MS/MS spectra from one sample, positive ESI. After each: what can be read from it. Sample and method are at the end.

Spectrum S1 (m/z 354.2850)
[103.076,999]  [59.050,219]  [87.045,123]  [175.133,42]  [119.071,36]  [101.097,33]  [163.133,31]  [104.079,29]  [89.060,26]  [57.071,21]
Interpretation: Ion C17H40NO6+, likely [M+NH4]+ of C17H36O6; structure open. Likely class: Organooxygen compounds. (p = 0.95). Eluted at 1.3 min.
Peaks:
- 59.050: C3H7O+
- 87.045: C4H7O2+
- 103.076: C5H11O2+
- 175.133: C9H19O3+
Ranked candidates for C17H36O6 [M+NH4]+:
- CCCCOCCOCCOCOCCOCCOCCCC 42%
- none of these 58%

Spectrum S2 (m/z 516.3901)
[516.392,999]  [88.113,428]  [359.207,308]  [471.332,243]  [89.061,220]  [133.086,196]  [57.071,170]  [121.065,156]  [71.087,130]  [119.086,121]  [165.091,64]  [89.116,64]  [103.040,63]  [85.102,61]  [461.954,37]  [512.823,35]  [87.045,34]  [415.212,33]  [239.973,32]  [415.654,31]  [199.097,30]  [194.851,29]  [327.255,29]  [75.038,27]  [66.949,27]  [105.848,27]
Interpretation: The ion is C28H54NO7+. (p = 0.92). Eluted at 1.3 min.
Peaks:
- 57.071: C4H9+
- 71.087: C5H11+
- 85.102: C6H13+
- 87.045: C4H7O2+
- 103.040: C4H7O3+
- 119.086: C9H11+
- 121.065: C8H9O+
- 165.091: C10H13O2+
- 199.097: C10H15O4+
- 327.255: C19H35O4+
- 516.392: C28H54NO7+ precursor

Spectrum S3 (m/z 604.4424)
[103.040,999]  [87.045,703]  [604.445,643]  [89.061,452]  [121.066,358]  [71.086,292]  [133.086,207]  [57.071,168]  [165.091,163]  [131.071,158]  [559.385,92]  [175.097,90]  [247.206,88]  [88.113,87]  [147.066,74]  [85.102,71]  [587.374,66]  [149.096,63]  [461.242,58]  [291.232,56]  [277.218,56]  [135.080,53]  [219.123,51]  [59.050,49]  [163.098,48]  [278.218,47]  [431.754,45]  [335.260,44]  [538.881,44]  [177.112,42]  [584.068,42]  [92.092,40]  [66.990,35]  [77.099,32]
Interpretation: Ion C32H62NO9+, likely [M+NH4]+ of C32H58O9; structure open. (p = 0.94). Eluted at 1.3 min.
Peaks:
- 57.071: C4H9+
- 59.050: C3H7O+
- 71.086: C5H11+
- 85.102: C6H13+
- 87.045: C4H7O2+
- 103.040: C4H7O3+
- 121.066: C8H9O+
- 131.071: C6H11O3+
- 135.080: C9H11O+
- 147.066: C6H11O4+
- 149.096: C10H13O+
- 163.098: C7H15O4+
- 165.091: C10H13O2+
- 175.097: C8H15O4+
- 219.123: C10H19O5+
- 277.218: C18H29O2+
- 291.232: C19H31O2+
- 559.385: C30H55O9+ (C2H7N lost)
- 604.445: C32H62NO9+ precursor

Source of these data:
Organism: Homo sapiens
Study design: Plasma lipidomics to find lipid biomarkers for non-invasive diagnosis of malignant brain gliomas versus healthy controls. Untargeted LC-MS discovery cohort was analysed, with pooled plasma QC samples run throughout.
Sample metadata: material: plasma; extract: chloroform/methanol (2:1); method: positive mode (ESI+)
Dataset: Metabolic detection of malignant brain gliomas through lipidomic analysis
